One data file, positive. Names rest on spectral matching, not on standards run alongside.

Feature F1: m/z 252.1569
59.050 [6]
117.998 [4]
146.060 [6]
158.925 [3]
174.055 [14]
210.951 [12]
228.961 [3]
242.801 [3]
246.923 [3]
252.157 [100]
Unknown. RT = 2.9 min

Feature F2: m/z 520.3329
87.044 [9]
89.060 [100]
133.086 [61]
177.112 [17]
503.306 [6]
C22H46O12, seen as [M+NH4]+. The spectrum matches undecaethylene glycol, OCCOCCOCCOCCOCCOCCOCCOCCOCCOCCOCCO (MSI level 2). RT = 2.9 min.
Assigned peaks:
- 87.044 C4H7O2+
- 89.060 C4H9O2+ from *CCOCCO
- 133.086 C6H13O3+ from *CCOCCOCCO
- 177.112 C8H17O4+ from *CCOCCOCCOCCO
- 503.306 C22H47O12+ (NH3 lost)

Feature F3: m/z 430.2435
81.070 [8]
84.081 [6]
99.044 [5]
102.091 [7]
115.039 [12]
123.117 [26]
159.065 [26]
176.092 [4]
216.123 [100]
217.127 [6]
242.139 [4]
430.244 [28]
Composition C21H36NO8+; not identified further. Confidence 0.99. RT = 3.1 min.
Assigned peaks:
- 81.070 C6H9+
- 84.081 C5H10N+
- 99.044 C5H7O2+
- 102.091 C5H12NO+
- 115.039 C5H7O3+
- 123.117 C9H15+
- 159.065 C7H11O4+
- 176.092 C7H14NO4+
- 216.123 C10H18NO4+
- 242.139 C12H20NO4+
- 430.244 precursor

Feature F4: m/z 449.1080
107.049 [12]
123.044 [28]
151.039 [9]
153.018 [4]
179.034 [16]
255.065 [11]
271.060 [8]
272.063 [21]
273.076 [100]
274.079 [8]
Composition C21H21O11+; not identified further. Confidence 0.99. RT = 3.0 min.
Assigned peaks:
- 107.049 C7H7O+
- 123.044 C7H7O2+
- 151.039 C8H7O3+
- 153.018 C7H5O4+
- 179.034 C9H7O4+
- 255.065 C15H11O4+
- 271.060 C15H11O5+
- 273.076 C15H13O5+

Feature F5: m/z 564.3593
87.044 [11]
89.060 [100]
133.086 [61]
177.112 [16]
C24H50O13, seen as [M+NH4]+. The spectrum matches dodecaethylene glycol, OCCOCCOCCOCCOCCOCCOCCOCCOCCOCCOCCOCCO (MSI level 2). RT = 3.0 min.
Assigned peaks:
- 87.044 C4H7O2+
- 89.060 C4H9O2+ from *CCOCCO
- 133.086 C6H13O3+ from *CCOCCOCCO
- 177.112 C8H17O4+ from *CCOCCOCCOCCO

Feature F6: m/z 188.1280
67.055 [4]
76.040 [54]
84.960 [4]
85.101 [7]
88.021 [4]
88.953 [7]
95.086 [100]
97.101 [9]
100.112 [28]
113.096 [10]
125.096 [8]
Likely formula C9H17NO3 ([M+H]+, ion C9H18NO3+). Likely class: Carboxylic acids and derivatives. Confidence 0.97. RT = 3.2 min.
Assigned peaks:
- 67.055 C5H7+
- 76.040 C2H6NO2+
- 85.101 C6H13+
- 95.086 C7H11+ (C2H7NO3 lost)
- 97.101 C7H13+ (C2H5NO3 lost)
- 100.112 C6H14N+ (C3H4O3 lost)
- 113.096 C7H13O+ (C2H5NO2 lost)
- 125.096 C8H13O+ (CH5NO2 lost)
Possible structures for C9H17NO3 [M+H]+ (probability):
- N-Heptanoylglycine, CCCCCCC(=O)NCC(=O)O, p=0.46
- 4-methylhexanoylglycine, CCC(C)CCC(=O)NCC(=O)O, p=0.14
- CC(C)CCCC(=O)NCC(=O)O (in silico), p=0.04
- none of these, p=0.36

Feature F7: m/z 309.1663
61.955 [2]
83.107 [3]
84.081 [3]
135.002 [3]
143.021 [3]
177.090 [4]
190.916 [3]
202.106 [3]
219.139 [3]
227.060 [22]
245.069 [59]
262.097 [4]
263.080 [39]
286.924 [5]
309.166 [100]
No confident match or formula. RT = 3.2 min

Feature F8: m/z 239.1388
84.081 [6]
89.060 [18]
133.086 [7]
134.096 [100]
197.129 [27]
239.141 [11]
Best ion formula, uncertain: C12H19N2O3+. Confidence 0.72. RT = 3.0 min.
Assigned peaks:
- 84.081 C5H10N+
- 134.096 C9H12N+
- 197.129 C10H17N2O2+ (C2H2O lost)
- 239.141 precursor
Possible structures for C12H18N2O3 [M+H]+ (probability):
- CC(=O)NC(CCCCn1cccc1)C(=O)O (in silico), p=0.17
- none of these, p=0.83

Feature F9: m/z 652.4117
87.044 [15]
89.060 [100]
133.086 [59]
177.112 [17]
C28H58O15, [M+NH4]+: HO-PEG14-OH or an isomer (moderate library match). C(COCCOCCO)OCCOCCOCCOCCOCCOCCOCCOCCOCCOCCOCCO. RT = 3.1 min.
Assigned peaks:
- 87.044 C4H7O2+
- 89.060 C4H9O2+
- 133.086 C6H13O3+
- 177.112 C8H17O4+

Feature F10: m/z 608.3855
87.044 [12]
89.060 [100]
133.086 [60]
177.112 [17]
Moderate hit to HO-PEG13-OH, OCCOCCOCCOCCOCCOCCOCCOCCOCCOCCOCCOCCOCCO; C26H54O14 as [M+NH4]+. The formula is firmer than the structure. RT = 3.1 min.
Assigned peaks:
- 87.044 C4H7O2+
- 89.060 C4H9O2+
- 133.086 C6H13O3+
- 177.112 C8H17O4+

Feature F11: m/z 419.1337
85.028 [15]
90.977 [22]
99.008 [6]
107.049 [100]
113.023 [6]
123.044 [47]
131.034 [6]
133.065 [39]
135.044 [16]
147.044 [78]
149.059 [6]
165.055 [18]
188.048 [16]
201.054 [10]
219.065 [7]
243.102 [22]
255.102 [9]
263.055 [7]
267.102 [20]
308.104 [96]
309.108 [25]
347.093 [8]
Likely formula C21H22O9 ([M+H]+, ion C21H23O9+). Confidence 0.88. RT = 3.3 min.
Assigned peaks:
- 85.028 C4H5O2+
- 99.008 C4H3O3+
- 107.049 C7H7O+
- 113.023 C5H5O3+
- 123.044 C7H7O2+
- 131.034 C5H7O4+
- 133.065 C9H9O+
- 135.044 C8H7O2+
- 147.044 C9H7O2+
- 149.059 C9H9O2+
- 165.055 C9H9O3+
- 188.048 C11H8O3+•
- 201.054 C12H9O3+
- 219.065 C12H11O4+
- 243.102 C15H15O3+
- 255.102 C16H15O3+
- 263.055 C13H11O6+
- 267.102 C17H15O3+
- 308.104 C19H16O4+•
Possible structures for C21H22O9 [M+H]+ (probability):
- Equol 7-O-glucuronide, O=C(O)C1OC(Oc2ccc3c(c2)OCC(c2ccc(O)cc2)C3)C(O)C(O)C1O, p=0.48
- Equol 4'-O-glucuronide, O=C(O)C1OC(Oc2ccc(C3COc4cc(O)ccc4C3)cc2)C(O)C(O)C1O, p=0.11
- none of these, p=0.41

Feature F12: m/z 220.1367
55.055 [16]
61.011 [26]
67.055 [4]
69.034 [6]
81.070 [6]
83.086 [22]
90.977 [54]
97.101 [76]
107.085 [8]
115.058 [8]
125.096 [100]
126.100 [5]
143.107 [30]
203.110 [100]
Composition C10H22NO2S+; not identified further. Likely class: Lactones. Confidence 0.96. RT = 3.3 min.
Assigned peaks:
- 55.055 C4H7+
- 61.011 C2H5S+
- 67.055 C5H7+
- 69.034 C4H5O+
- 81.070 C6H9+
- 83.086 C6H11+
- 97.101 C7H13+
- 107.085 C8H11+
- 115.058 C6H11S+
- 125.096 C8H13O+ (C2H9NOS lost)
- 143.107 C8H15O2+ (C2H7NS lost)
- 203.110 C10H19O2S+ (NH3 lost)

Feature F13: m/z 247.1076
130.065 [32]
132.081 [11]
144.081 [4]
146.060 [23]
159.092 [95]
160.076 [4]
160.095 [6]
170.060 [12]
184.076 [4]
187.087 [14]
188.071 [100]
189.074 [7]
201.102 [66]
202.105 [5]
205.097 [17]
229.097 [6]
Level 2: N-Acetyltryptophan | C13H14N2O3 | [M+H]+ | CC(=O)NC(Cc1c[nH]c2ccccc12)C(=O)O. RT = 2.9 min.
Assigned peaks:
- 130.065 C9H8N+ indolylmethyl (quinolinium)
- 132.081 C9H10N+ from *Cc1c[nH]c2ccccc12
- 144.081 C10H10N+
- 146.060 C9H8NO+
- 159.092 C10H11N2+ tryptophan immonium
- 160.076 C10H10NO+ (C3H5NO2 lost)
- 170.060 C11H8NO+ (C2H7NO2 lost)
- 184.076 C12H10NO+ (CH5NO2 lost)
- 187.087 C11H11N2O+ (C2H4O2 lost)
- 188.071 C11H10NO2+ from *C(Cc1c[nH]c2ccccc12)C(=O)O
- 201.102 C12H13N2O+ (CH2O2 lost)
- 205.097 C11H13N2O2+ (C2H2O lost)
- 229.097 C13H13N2O2+ (H2O lost)

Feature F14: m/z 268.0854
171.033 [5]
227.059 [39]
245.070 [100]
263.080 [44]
Not annotated. RT = 3.3 min

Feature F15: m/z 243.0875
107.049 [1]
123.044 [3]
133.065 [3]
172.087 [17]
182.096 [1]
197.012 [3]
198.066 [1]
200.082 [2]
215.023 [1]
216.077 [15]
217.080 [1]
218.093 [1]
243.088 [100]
C12H10N4O2, [M+H]+: lumichrome or an isomer (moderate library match). Cc1cc2nc3nc(O)nc(O)c3nc2cc1C. RT = 3.2 min.
Assigned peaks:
- 172.087 C10H10N3+ (C2HNO2 lost)
- 198.066 C11H8N3O+ (CH3NO lost)
- 200.082 C11H10N3O+ (HNCO lost)
- 216.077 C11H10N3O2+ (HCN lost)
- 243.088 precursor

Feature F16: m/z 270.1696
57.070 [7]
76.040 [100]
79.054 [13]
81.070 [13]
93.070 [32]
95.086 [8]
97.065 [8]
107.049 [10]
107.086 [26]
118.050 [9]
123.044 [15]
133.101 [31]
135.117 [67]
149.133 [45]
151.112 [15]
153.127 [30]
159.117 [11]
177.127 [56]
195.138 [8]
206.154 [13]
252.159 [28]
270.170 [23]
Likely formula C14H23NO4 ([M+H]+, ion C14H24NO4+). Confidence 0.71. RT = 3.3 min.
Assigned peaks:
- 57.070 C4H9+
- 76.040 C2H6NO2+
- 79.054 C6H7+
- 81.070 C6H9+
- 93.070 C7H9+
- 95.086 C7H11+
- 97.065 C6H9O+
- 107.049 C7H7O+
- 107.086 C8H11+
- 118.050 C4H8NO3+
- 123.044 C7H7O2+
- 133.101 C10H13+
- 135.117 C10H15+
- 149.133 C11H17+
- 151.112 C10H15O+
- 153.127 C10H17O+
- 159.117 C12H15+
- 177.127 C12H17O+ (C2H7NO3 lost)
- 195.138 C12H19O2+ (C2H5NO2 lost)
- 206.154 C13H20NO+ (CH2O2 + H2O lost)
- 252.159 C14H22NO3+ (H2O lost)
- 270.170 precursor
Possible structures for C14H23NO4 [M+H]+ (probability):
- CCCCCC1C(=O)CCC1CC(=O)NCC(=O)O (in silico), p=0.12
- none of these, p=0.88

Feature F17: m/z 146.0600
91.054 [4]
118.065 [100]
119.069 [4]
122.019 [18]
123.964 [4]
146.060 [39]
Composition C9H8NO+; not identified further. Likely class: Indoles and derivatives. Confidence 1.00. RT = 3.0 min.
Assigned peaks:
- 91.054 C7H7+ (C2HNO lost)
- 118.065 C8H8N+ (CO lost)
- 146.060 precursor

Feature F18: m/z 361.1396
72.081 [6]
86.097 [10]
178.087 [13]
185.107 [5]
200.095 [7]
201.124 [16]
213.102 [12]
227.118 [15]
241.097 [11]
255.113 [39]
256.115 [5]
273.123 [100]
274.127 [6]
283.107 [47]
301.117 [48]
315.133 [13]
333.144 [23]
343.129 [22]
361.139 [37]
Likely formula C18H20N2O6 ([M+H]+, ion C18H21N2O6+). Confidence 0.96. RT = 2.9 min.
Assigned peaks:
- 72.081 C4H10N+
- 86.097 C5H12N+
- 178.087 C10H12NO2+
- 185.107 C12H13N2+
- 213.102 C13H13N2O+
- 227.118 C14H15N2O+
- 241.097 C14H13N2O2+
- 255.113 C15H15N2O2+
- 273.123 C15H17N2O3+ (C3H4O3 lost)
- 283.107 C16H15N2O3+ (C2H6O3 lost)
- 301.117 C16H17N2O4+ (C2H4O2 lost)
- 315.133 C17H19N2O4+ (CH2O2 lost)
- 333.144 C17H21N2O5+ (CO lost)
- 343.129 C18H19N2O5+ (H2O lost)
- 361.139 precursor
Possible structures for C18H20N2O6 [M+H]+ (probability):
- CC1=C(CCC(=O)O)C(=Cc2[nH]c(C=O)c(C)c2CCC(=O)O)NC1=O (in silico), p=0.09
- Cc1c(-c2[nH]c(C=O)c(CCC(=O)O)c2C)[nH]c(C=O)c1CCC(=O)O (in silico), p=0.03
- Cc1c(C=O)[nH]c(-c2[nH]c(C=O)c(C)c2CCC(=O)O)c1CCC(=O)O (in silico), p=0.03
- none of these, p=0.85

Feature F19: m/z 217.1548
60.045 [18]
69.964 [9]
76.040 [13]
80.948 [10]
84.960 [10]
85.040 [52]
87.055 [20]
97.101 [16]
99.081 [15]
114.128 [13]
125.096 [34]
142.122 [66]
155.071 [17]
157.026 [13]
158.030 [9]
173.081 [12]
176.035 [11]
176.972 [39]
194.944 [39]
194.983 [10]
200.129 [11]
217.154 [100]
Composition C10H21N2O3+; not identified further. Likely class: Carboxylic acids and derivatives. Confidence 0.97. RT = 3.0 min.
Assigned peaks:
- 60.045 C2H6NO+
- 76.040 C2H6NO2+
- 85.040 C3H5N2O+
- 87.055 C3H7N2O+
- 97.101 C7H13+
- 99.081 C6H11O+
- 114.128 C7H16N+
- 125.096 C8H13O+ (C2H8N2O2 lost)
- 142.122 C8H16NO+ (C2H5NO2 lost)
- 200.129 C10H18NO3+ (NH3 lost)
- 217.154 precursor

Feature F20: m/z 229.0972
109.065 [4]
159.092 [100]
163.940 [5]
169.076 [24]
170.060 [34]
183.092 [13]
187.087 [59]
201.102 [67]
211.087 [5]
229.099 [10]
Composition C13H13N2O2+; not identified further. Confidence 1.00. RT = 2.9 min.
Assigned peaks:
- 109.065 C7H9O+
- 159.092 C10H11N2+ (C3H2O2 lost)
- 169.076 C11H9N2+ (C2H4O2 lost)
- 170.060 C11H8NO+ (C2H5NO lost)
- 183.092 C12H11N2+ (CH2O2 lost)
- 187.087 C11H11N2O+ (C2H2O lost)
- 201.102 C12H13N2O+ (CO lost)
- 211.087 C13H11N2O+ (H2O lost)
- 229.099 precursor

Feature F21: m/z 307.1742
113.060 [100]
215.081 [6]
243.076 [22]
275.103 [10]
Unknown. RT = 3.3 min

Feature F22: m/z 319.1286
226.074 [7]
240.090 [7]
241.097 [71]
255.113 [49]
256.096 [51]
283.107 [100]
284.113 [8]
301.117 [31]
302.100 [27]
Likely formula C16H18N2O5 ([M+H]+, ion C16H19N2O5+). Confidence 0.87. RT = 3.2 min.
Assigned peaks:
- 241.097 C14H13N2O2+ (C2H6O3 lost)
- 255.113 C15H15N2O2+ (CH2O2 + H2O lost)
- 256.096 C15H14NO3+ (CH5NO2 lost)
- 283.107 C16H15N2O3+ (2 H2O lost)
- 301.117 C16H17N2O4+ (H2O lost)
Possible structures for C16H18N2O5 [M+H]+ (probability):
- C=CC1=C(C)C(=O)NC1=CC1(O)NC(=O)C(CCC(=O)O)=C1C, p=0.16
- C=CC1=C(C)C(=O)NC1(O)C=C1NC(=O)C(CCC(=O)O)=C1C, p=0.15
- C=CC1=C(C)C(O)(C=C2NC(=O)C(CCC(=O)O)=C2C)NC1=O, p=0.12
- C=CC1=C(C)C(=CC2(O)NC(=O)C(CCC(=O)O)=C2C)NC1=O, p=0.12
- none of these, p=0.45

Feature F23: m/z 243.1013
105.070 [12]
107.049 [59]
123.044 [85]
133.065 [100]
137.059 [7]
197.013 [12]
Neutral formula C15H14O3 ([M+H]+); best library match Equol, SMILES Oc1ccc(C2COc3cc(O)ccc3C2)cc1. RT = 3.3 min.
Assigned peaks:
- 105.070 C8H9+
- 107.049 C7H7O+ hydroxybenzyl
- 123.044 C7H7O2+
- 133.065 C9H9O+
- 137.059 C8H9O2+

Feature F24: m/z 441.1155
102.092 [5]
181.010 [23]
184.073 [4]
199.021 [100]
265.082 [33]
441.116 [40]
Likely formula C21H22O9 ([M+Na]+, ion C21H22NaO9+). Confidence 0.99. RT = 3.3 min.
Assigned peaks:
- 181.010 C6H6NaO5+
- 199.021 C6H8NaO6+
- 441.116 precursor
Possible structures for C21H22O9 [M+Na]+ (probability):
- Equol 4'-O-glucuronide, O=C(O)C1OC(Oc2ccc(C3COc4cc(O)ccc4C3)cc2)C(O)C(O)C1O, p=0.12
- Equol 7-O-glucuronide, O=C(O)C1OC(Oc2ccc3c(c2)OCC(c2ccc(O)cc2)C3)C(O)C(O)C1O, p=0.10
- none of these, p=0.78

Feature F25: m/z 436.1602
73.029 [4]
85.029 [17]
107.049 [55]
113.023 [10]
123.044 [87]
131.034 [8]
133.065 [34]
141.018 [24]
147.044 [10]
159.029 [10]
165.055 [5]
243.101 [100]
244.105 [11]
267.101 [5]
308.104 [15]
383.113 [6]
Likely formula C21H22O9 ([M+NH4]+, ion C21H26NO9+). Confidence 0.99. RT = 3.3 min.
Assigned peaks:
- 73.029 C3H5O2+
- 85.029 C4H5O2+
- 107.049 C7H7O+
- 113.023 C5H5O3+
- 123.044 C7H7O2+
- 131.034 C5H7O4+
- 133.065 C9H9O+
- 141.018 C6H5O4+
- 147.044 C9H7O2+
- 159.029 C6H7O5+
- 165.055 C9H9O3+
- 243.101 C15H15O3+
- 267.101 C17H15O3+
- 308.104 C19H16O4+•
- 383.113 C21H19O7+ (2 H2O + NH3 lost)
Possible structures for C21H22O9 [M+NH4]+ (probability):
- Equol 7-O-glucuronide, O=C(O)C1OC(Oc2ccc3c(c2)OCC(c2ccc(O)cc2)C3)C(O)C(O)C1O, p=0.27
- Equol 4'-O-glucuronide, O=C(O)C1OC(Oc2ccc(C3COc4cc(O)ccc4C3)cc2)C(O)C(O)C1O, p=0.09
- none of these, p=0.64
